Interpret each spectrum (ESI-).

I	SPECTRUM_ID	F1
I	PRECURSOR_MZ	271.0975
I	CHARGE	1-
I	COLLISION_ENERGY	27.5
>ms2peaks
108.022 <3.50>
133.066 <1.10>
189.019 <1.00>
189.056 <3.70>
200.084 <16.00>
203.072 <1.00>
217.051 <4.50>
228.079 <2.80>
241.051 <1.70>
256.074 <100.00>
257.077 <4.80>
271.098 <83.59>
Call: Likely formula C16H16O4 ([M-H]-, ion C16H15O4-).
Ranked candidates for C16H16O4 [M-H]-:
C=CC(C)(C)C1=C(O)c2ccc(OC)cc2C(=O)C1=O 6%
5-hydroxy-2,3,8,8-tetramethylpyrano[2,3-h]chromen-4-one, Cc1oc2c3c(cc(O)c2c(=O)c1C)OC(C)(C)C=C3 4%
5-methoxy-2,2,8-trimethylpyrano[2,3-f]chromen-10-one, COc1cc2oc(C)cc(=O)c2c2c1C=CC(C)(C)O2 4%
COc1c(O)c(C(C)C)c2cc(C)cc3c2c1C(=O)O3 3%
other 83%
Peak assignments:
271.098 = C16H15O4- precursor
256.074 = C15H12O4-•
217.051 = C12H9O4- loss of C4H6
200.084 = C13H12O2-•

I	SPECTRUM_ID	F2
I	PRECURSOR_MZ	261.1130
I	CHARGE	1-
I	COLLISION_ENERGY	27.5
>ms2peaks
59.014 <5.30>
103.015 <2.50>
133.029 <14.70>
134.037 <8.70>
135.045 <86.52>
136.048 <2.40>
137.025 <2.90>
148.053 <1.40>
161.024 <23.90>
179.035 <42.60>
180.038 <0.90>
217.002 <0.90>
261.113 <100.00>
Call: Likely formula C15H18O4 ([M-H]-, ion C15H17O4-). Likely class: Cinnamic acids and derivatives.
Ranked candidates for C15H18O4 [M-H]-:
CCC=CCCOC(=O)C=Cc1ccc(O)c(O)c1 (in silico) 16%
cyclohexyl (E)-3-(3,4-dihydroxyphenyl)prop-2-enoate, O=C(C=Cc1ccc(O)c(O)c1)OC1CCCCC1 13%
other 71%
Peak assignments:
261.113 = C15H17O4- precursor
179.035 = C9H7O4- loss of C6H10
161.024 = C9H5O3-
135.045 = C8H7O2-
134.037 = C8H6O2-•
133.029 = C8H5O2-
59.014 = C2H3O2-

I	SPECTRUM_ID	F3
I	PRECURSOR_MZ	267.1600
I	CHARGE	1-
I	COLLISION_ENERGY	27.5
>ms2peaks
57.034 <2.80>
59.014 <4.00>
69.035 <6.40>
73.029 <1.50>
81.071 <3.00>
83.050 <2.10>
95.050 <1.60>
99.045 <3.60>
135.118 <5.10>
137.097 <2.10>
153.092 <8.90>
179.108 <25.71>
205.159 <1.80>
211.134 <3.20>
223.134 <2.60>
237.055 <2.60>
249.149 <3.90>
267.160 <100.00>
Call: Likely formula C15H24O4 ([M-H]-, ion C15H23O4-).
Peak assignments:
267.160 = C15H23O4- precursor
249.149 = C15H21O3- loss of H2O
223.134 = C13H19O3- loss of C2H4O
211.134 = C12H19O3- loss of C3H4O
205.159 = C14H21O- loss of CH2O3
179.108 = C11H15O2- loss of C4H8O2
153.092 = C9H13O2-
137.097 = C9H13O-
135.118 = C10H15-
99.045 = C5H7O2-
95.050 = C6H7O-
83.050 = C5H7O-
81.071 = C6H9-
73.029 = C3H5O2-
69.035 = C4H5O-
59.014 = C2H3O2-
57.034 = C3H5O-

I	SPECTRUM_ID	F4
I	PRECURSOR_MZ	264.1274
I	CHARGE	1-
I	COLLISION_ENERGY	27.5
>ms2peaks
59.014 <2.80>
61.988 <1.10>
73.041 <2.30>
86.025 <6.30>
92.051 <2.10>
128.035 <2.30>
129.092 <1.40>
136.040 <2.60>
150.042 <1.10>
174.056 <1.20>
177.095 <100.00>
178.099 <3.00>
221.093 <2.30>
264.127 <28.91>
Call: Likely formula C11H23NO4S ([M-H]-, ion C11H22NO4S-). Likely class: Carboxylic acids and derivatives.
Peak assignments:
264.127 = C11H22NO4S- precursor
177.095 = C8H17O2S- loss of C3H5NO2
86.025 = C3H4NO2-

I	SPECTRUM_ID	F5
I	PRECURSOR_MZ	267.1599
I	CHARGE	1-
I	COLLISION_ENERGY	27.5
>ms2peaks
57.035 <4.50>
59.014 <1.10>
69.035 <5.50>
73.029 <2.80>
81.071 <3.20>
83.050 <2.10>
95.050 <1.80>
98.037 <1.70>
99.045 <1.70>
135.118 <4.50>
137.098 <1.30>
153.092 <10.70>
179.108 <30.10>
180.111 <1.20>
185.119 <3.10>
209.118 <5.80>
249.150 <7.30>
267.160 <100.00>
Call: Likely formula C15H24O4 ([M-H]-, ion C15H23O4-).
Peak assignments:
267.160 = C15H23O4- precursor
249.150 = C15H21O3- loss of H2O
209.118 = C12H17O3- loss of C3H6O
185.119 = C10H17O3- loss of C5H6O
179.108 = C11H15O2- loss of C4H8O2
153.092 = C9H13O2-
137.098 = C9H13O-
135.118 = C10H15-
99.045 = C5H7O2-
95.050 = C6H7O-
83.050 = C5H7O-
81.071 = C6H9-
73.029 = C3H5O2-
69.035 = C4H5O-
57.035 = C3H5O-

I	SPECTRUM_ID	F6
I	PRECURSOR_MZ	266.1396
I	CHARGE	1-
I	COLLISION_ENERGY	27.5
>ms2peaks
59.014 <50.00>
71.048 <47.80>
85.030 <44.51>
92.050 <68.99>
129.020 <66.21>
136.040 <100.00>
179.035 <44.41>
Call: Composition C14H20NO4-; not identified further.
Ranked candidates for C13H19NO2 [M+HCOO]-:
exalamide, CCCCCCOc1ccccc1C(N)=O 21%
other 79%
Peak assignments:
179.035 = C9H7O4- loss of C5H13N
136.040 = C7H6NO2-
129.020 = C5H5O4-
92.050 = C6H6N-
85.030 = C4H5O2-
59.014 = C2H3O2-

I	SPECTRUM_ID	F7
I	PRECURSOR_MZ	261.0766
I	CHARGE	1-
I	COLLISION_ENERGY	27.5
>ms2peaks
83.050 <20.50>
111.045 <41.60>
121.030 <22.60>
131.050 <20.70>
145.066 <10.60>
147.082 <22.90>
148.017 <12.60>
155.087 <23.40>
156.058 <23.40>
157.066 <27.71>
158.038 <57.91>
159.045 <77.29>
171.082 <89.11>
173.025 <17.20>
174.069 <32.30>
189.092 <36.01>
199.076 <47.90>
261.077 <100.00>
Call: Likely formula C14H14O5 ([M-H]-, ion C14H13O5-).
Ranked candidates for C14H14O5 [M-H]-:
CC12CCC3OC(=O)c4ccccc4C3(CO1)OO2 21%
Creolophin E, C=C1C(=O)C2OC23CC2C4OC4(C)C(=O)C2(O)C13C 7%
other 72%
Peak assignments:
261.077 = C14H13O5- precursor
199.076 = C13H11O2- loss of CH2O3
189.092 = C12H13O2- loss of C2O3
174.069 = C11H10O2-•
171.082 = C12H11O- loss of C2H2O4
159.045 = C10H7O2-
158.038 = C10H6O2-•
157.066 = C11H9O-
156.058 = C11H8O-•
155.087 = C12H11-
147.082 = C10H11O-
145.066 = C10H9O-
131.050 = C9H7O-
121.030 = C7H5O2-
111.045 = C6H7O2-
83.050 = C5H7O-

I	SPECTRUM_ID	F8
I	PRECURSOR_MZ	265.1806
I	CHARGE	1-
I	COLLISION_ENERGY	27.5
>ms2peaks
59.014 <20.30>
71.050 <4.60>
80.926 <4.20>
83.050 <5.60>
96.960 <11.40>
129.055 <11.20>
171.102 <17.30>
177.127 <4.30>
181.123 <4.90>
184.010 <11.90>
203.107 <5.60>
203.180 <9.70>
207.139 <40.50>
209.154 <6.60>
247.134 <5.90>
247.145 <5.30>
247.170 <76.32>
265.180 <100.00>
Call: Likely formula C16H26O3 ([M-H]-, ion C16H25O3-).
Peak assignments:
265.180 = C16H25O3- precursor
247.170 = C16H23O2- loss of H2O
207.139 = C13H19O2- loss of C3H6O
203.180 = C15H23- loss of CH2O3
203.107 = C13H15O2- loss of C3H10O
181.123 = C11H17O2- loss of C5H8O
171.102 = C9H15O3- loss of C7H10
129.055 = C6H9O3-
83.050 = C5H7O-
71.050 = C4H7O-
59.014 = C2H3O2-

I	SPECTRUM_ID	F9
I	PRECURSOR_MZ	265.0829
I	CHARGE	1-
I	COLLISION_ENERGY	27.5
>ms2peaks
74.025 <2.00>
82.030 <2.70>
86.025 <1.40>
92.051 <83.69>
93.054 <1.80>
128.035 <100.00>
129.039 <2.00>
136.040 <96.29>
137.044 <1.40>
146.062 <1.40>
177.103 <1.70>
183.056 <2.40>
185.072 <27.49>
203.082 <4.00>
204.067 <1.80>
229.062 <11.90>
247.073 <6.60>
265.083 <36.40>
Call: Composition C12H13N2O5-; not identified further.
Peak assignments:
265.083 = C12H13N2O5- precursor
247.073 = C12H11N2O4- loss of H2O
229.062 = C12H9N2O3- loss of 2 H2O
203.082 = C11H11N2O2- loss of CH2O3
185.072 = C11H9N2O- loss of CH4O4
136.040 = C7H6NO2-
128.035 = C5H6NO3-
92.051 = C6H6N-

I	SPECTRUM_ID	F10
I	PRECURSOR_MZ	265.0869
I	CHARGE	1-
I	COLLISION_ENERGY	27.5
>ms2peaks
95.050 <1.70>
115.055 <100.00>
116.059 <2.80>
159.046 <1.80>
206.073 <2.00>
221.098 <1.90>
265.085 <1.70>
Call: Likely formula C17H14O3 ([M-H]-, ion C17H13O3-).
Ranked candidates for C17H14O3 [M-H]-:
COc1ccc(C(=O)C#Cc2ccc(C)cc2)c(O)c1 14%
other 86%
Peak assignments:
265.085 = C17H13O3- precursor
115.055 = C9H7-

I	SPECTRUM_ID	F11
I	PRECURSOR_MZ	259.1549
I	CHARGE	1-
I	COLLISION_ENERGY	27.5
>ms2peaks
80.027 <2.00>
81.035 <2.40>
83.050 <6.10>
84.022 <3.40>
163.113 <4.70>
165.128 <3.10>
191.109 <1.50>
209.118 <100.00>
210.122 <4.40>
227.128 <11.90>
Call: Likely formula C13H24O5 ([M-H]-, ion C13H23O5-).
Peak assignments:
227.128 = C12H19O4- loss of CH4O
209.118 = C12H17O3- loss of CH6O2
163.113 = C11H15O- loss of C2H8O4
83.050 = C5H7O-

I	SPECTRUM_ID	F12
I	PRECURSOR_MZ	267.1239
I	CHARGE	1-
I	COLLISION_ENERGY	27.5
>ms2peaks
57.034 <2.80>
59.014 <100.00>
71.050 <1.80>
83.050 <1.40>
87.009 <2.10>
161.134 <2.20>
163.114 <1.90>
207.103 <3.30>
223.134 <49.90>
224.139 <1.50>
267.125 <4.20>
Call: Likely formula C14H20O5 ([M-H]-, ion C14H19O5-).
Peak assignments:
267.125 = C14H19O5- precursor
223.134 = C13H19O3- loss of CO2
59.014 = C2H3O2-

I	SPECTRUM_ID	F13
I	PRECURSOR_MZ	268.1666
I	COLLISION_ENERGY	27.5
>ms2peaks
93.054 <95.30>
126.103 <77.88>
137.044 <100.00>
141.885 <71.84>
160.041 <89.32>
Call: Unknown.

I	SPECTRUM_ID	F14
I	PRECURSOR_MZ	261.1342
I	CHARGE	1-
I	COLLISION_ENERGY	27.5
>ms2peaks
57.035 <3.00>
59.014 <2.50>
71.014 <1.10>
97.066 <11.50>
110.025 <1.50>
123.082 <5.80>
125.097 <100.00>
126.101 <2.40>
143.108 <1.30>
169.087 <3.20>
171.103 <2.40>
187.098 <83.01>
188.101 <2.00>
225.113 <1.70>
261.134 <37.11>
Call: Composition C12H21O6-; not identified further.
Peak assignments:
261.134 = C12H21O6- precursor
187.098 = C9H15O4- loss of C3H6O2
125.097 = C8H13O-
123.082 = C8H11O-
97.066 = C6H9O-

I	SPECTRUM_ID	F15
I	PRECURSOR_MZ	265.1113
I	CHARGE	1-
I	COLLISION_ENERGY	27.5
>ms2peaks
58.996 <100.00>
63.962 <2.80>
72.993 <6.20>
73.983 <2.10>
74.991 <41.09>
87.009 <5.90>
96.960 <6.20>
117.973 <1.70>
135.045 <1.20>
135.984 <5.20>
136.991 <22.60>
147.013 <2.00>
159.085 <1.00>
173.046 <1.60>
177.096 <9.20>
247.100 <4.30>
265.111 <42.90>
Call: Likely formula C11H22O5S ([M-H]-, ion C11H21O5S-).
Peak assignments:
265.111 = C11H21O5S- precursor
247.100 = C11H19O4S- loss of H2O
177.096 = C8H17O2S- loss of C3H4O3
136.991 = C3H5O4S-
96.960 = HO4S-
87.009 = C3H3O3-
74.991 = C2H3OS-
72.993 = C2HO3-
58.996 = C2H3S-

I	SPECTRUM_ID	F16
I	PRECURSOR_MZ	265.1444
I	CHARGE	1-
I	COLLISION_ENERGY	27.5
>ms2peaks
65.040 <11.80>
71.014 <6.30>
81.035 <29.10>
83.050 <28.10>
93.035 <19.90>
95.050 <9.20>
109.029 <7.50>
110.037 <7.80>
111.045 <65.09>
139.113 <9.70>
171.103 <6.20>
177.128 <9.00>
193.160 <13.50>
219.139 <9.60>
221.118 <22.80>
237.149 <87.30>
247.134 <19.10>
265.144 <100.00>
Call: Composition C15H21O4-; not identified further.
Peak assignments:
265.144 = C15H21O4- precursor
247.134 = C15H19O3- loss of H2O
237.149 = C14H21O3- loss of CO
221.118 = C13H17O3- loss of C2H4O
219.139 = C14H19O2- loss of CH2O2
193.160 = C13H21O- loss of C2O3
177.128 = C12H17O- loss of C3H4O3
171.103 = C9H15O3- loss of C6H6O
139.113 = C9H15O-
111.045 = C6H7O2-
109.029 = C6H5O2-
95.050 = C6H7O-
93.035 = C6H5O-
83.050 = C5H7O-
81.035 = C5H5O-
71.014 = C3H3O2-
65.040 = C5H5-

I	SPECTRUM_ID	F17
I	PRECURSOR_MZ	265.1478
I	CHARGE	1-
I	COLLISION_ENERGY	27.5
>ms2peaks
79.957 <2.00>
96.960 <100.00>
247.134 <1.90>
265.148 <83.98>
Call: Likely formula C12H26O4S ([M-H]-, ion C12H25O4S-).
Ranked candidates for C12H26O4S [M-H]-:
Dodecyl sulfate, CCCCCCCCCCCCOS(=O)(=O)O 30%
dodecan-6-yl hydrogen sulfate, CCCCCCC(CCCCC)OS(=O)(=O)O 7%
dodecan-5-yl hydrogen sulfate, CCCCCCCC(CCCC)OS(=O)(=O)O 7%
2-methylundecyl hydrogen sulfate, CCCCCCCCCC(C)COS(=O)(=O)O 5%
7-methylundecyl hydrogen sulfate, CCCCC(C)CCCCCCOS(=O)(=O)O 5%
other 46%
Peak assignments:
265.148 = C12H25O4S- precursor
96.960 = HO4S-

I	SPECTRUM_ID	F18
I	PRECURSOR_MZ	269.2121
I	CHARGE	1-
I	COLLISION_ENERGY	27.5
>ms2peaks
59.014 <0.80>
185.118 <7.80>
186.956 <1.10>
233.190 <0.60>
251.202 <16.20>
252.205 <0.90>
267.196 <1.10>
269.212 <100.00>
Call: Likely formula C16H30O3 ([M-H]-, ion C16H29O3-).
Peak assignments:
269.212 = C16H29O3- precursor
251.202 = C16H27O2- loss of H2O
185.118 = C10H17O3- loss of C6H12
59.014 = C2H3O2-

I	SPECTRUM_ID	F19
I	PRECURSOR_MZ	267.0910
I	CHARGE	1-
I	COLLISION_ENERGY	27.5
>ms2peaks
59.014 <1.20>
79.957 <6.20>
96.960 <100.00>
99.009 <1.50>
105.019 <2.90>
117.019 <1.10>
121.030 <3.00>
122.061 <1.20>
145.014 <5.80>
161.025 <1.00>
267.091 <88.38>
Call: Likely formula C10H20O6S ([M-H]-, ion C10H19O6S-).
Peak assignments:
267.091 = C10H19O6S- precursor
145.014 = C5H5O5-
96.960 = HO4S-

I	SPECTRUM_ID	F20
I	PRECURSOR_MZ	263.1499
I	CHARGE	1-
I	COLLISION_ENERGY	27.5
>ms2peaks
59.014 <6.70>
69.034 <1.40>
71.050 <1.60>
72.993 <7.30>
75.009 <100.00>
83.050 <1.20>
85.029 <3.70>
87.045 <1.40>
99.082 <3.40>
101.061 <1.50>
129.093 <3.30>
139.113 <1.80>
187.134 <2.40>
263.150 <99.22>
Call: Likely formula C12H24O6 ([M-H]-, ion C12H23O6-).
Peak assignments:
263.150 = C12H23O6- precursor
75.009 = C2H3O3-
72.993 = C2HO3-
59.014 = C2H3O2-

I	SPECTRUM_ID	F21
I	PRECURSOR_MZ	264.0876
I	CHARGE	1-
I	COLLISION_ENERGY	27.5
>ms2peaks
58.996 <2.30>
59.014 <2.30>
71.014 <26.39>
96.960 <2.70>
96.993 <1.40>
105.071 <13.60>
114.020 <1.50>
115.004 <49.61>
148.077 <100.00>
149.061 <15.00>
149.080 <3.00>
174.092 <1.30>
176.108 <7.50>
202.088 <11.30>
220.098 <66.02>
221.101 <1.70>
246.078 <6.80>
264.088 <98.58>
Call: Composition C13H14NO5-; not identified further.
Peak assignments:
264.088 = C13H14NO5- precursor
246.078 = C13H12NO4- loss of H2O
220.098 = C12H14NO3- loss of CO2
202.088 = C12H12NO2- loss of CH2O3
176.108 = C11H14NO- loss of C2O4
149.061 = C9H9O2-
148.077 = C9H10NO-
115.004 = C4H3O4-
105.071 = C8H9-
71.014 = C3H3O2-

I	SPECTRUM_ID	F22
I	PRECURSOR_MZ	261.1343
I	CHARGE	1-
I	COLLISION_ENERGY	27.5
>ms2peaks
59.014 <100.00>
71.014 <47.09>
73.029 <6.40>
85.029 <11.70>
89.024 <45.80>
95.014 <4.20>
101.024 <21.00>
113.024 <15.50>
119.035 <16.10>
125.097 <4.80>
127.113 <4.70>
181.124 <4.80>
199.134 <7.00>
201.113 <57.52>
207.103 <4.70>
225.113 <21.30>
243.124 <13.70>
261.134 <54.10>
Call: Composition C12H21O6-; not identified further.
Peak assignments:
261.134 = C12H21O6- precursor
243.124 = C12H19O5- loss of H2O
225.113 = C12H17O4- loss of 2 H2O
207.103 = C12H15O3- loss of 3 H2O
201.113 = C10H17O4- loss of C2H4O2
199.134 = C11H19O3- loss of CH2O3
181.124 = C11H17O2- loss of CH4O4
127.113 = C8H15O-
125.097 = C8H13O-
119.035 = C4H7O4-
113.024 = C5H5O3-
101.024 = C4H5O3-
95.014 = C5H3O2-
89.024 = C3H5O3-
85.029 = C4H5O2-
73.029 = C3H5O2-
71.014 = C3H3O2-
59.014 = C2H3O2-

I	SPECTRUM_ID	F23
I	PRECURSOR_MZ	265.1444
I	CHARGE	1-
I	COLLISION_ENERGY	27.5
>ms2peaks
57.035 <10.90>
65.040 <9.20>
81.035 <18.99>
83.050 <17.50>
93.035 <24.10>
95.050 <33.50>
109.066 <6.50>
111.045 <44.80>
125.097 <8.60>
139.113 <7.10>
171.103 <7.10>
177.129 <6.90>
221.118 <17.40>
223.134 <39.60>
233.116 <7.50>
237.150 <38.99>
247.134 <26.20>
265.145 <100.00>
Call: Composition C15H21O4-; not identified further.
Peak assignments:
265.145 = C15H21O4- precursor
247.134 = C15H19O3- loss of H2O
237.150 = C14H21O3- loss of CO
223.134 = C13H19O3- loss of C2H2O
221.118 = C13H17O3- loss of C2H4O
177.129 = C12H17O- loss of C3H4O3
171.103 = C9H15O3- loss of C6H6O
139.113 = C9H15O-
125.097 = C8H13O-
111.045 = C6H7O2-
109.066 = C7H9O-
95.050 = C6H7O-
93.035 = C6H5O-
83.050 = C5H7O-
81.035 = C5H5O-
65.040 = C5H5-
57.035 = C3H5O-

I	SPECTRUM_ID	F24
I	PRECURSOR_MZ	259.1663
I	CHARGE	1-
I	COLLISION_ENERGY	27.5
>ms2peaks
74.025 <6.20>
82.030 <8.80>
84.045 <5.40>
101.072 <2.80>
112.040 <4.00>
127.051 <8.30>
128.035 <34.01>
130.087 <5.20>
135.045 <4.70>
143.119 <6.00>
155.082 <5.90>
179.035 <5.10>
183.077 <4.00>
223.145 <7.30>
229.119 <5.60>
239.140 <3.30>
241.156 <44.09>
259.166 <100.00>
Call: Composition C12H23N2O4-; not identified further.
Peak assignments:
259.166 = C12H23N2O4- precursor
241.156 = C12H21N2O3- loss of H2O
229.119 = C10H17N2O4- loss of C2H6
223.145 = C12H19N2O2- loss of 2 H2O
155.082 = C7H11N2O2-
143.119 = C7H15N2O-
135.045 = C8H7O2-
130.087 = C6H12NO2-
128.035 = C5H6NO3-
127.051 = C5H7N2O2-
112.040 = C5H6NO2-
101.072 = C4H9N2O-
84.045 = C4H6NO-
82.030 = C4H4NO-
74.025 = C2H4NO2-

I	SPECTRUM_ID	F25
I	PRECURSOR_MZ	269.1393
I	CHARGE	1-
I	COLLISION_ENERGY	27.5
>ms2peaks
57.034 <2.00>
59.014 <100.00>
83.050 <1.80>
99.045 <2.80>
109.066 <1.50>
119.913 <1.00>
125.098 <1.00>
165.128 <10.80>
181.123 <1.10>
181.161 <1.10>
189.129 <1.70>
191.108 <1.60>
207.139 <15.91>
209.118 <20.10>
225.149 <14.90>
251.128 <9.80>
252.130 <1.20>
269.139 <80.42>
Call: Composition C14H21O5-; not identified further.
Peak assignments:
269.139 = C14H21O5- precursor
251.128 = C14H19O4- loss of H2O
225.149 = C13H21O3- loss of CO2
209.118 = C12H17O3- loss of C2H4O2
207.139 = C13H19O2- loss of CH2O3
165.128 = C11H17O-
59.014 = C2H3O2-

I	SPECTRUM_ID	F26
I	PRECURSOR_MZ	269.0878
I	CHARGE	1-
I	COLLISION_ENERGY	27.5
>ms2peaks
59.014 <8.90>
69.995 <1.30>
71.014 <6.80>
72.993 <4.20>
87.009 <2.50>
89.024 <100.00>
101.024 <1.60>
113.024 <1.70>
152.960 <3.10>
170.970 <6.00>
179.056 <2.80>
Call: Composition C9H17O9-; not identified further.
Peak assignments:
89.024 = C3H5O3-
72.993 = C2HO3-
71.014 = C3H3O2-
59.014 = C2H3O2-

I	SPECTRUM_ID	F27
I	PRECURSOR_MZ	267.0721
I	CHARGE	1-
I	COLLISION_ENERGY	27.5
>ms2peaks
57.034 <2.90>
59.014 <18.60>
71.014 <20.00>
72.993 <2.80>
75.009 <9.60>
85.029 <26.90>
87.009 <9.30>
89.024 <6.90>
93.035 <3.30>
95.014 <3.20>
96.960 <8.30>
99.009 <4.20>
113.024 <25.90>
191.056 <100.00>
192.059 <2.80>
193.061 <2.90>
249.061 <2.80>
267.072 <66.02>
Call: Composition C9H15O9-; not identified further.
Peak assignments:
267.072 = C9H15O9- precursor
191.056 = C7H11O6- loss of C2H4O3
113.024 = C5H5O3-
99.009 = C4H3O3-
89.024 = C3H5O3-
87.009 = C3H3O3-
85.029 = C4H5O2-
75.009 = C2H3O3-
71.014 = C3H3O2-
59.014 = C2H3O2-

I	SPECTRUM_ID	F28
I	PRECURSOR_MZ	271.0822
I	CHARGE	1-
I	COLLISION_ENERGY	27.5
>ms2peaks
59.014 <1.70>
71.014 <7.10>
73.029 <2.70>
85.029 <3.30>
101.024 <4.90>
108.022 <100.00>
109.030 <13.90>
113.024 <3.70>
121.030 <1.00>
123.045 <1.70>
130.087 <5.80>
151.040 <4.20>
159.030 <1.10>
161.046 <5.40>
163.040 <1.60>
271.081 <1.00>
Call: [M-H]- of Arbutin (C12H16O7); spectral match. OCC1OC(Oc2ccc(O)cc2)C(O)C(O)C1O A positional isomer or stereoisomer could give the same spectrum. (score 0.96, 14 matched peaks).
Peak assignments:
271.081 = C12H15O7- precursor
163.040 = C9H7O3-
161.046 = C6H9O5-
159.030 = C6H7O5-
151.040 = C8H7O3-
123.045 = C7H7O2-
121.030 = C7H5O2-
113.024 = C5H5O3-
109.030 = C6H5O2-
108.022 = C6H4O2-•
101.024 = C4H5O3-
85.029 = C4H5O2-
73.029 = C3H5O2-
71.014 = C3H3O2-
59.014 = C2H3O2-

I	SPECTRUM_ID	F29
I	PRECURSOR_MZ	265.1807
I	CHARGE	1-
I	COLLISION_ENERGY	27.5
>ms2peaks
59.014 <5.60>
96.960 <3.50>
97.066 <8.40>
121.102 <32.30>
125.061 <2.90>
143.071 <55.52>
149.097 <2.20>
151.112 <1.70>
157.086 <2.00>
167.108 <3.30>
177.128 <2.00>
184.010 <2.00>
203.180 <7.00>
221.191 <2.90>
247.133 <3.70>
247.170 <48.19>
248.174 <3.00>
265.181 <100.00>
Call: Composition C16H25O3-; not identified further.
Peak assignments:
265.181 = C16H25O3- precursor
247.170 = C16H23O2- loss of H2O
221.191 = C15H25O- loss of CO2
203.180 = C15H23- loss of CH2O3
167.108 = C10H15O2- loss of C6H10O
143.071 = C7H11O3-
125.061 = C7H9O2-
121.102 = C9H13-
97.066 = C6H9O-
59.014 = C2H3O2-

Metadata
Species named by the depositors: Rostellularia procumbens
Acquired on: Q Exactive
Data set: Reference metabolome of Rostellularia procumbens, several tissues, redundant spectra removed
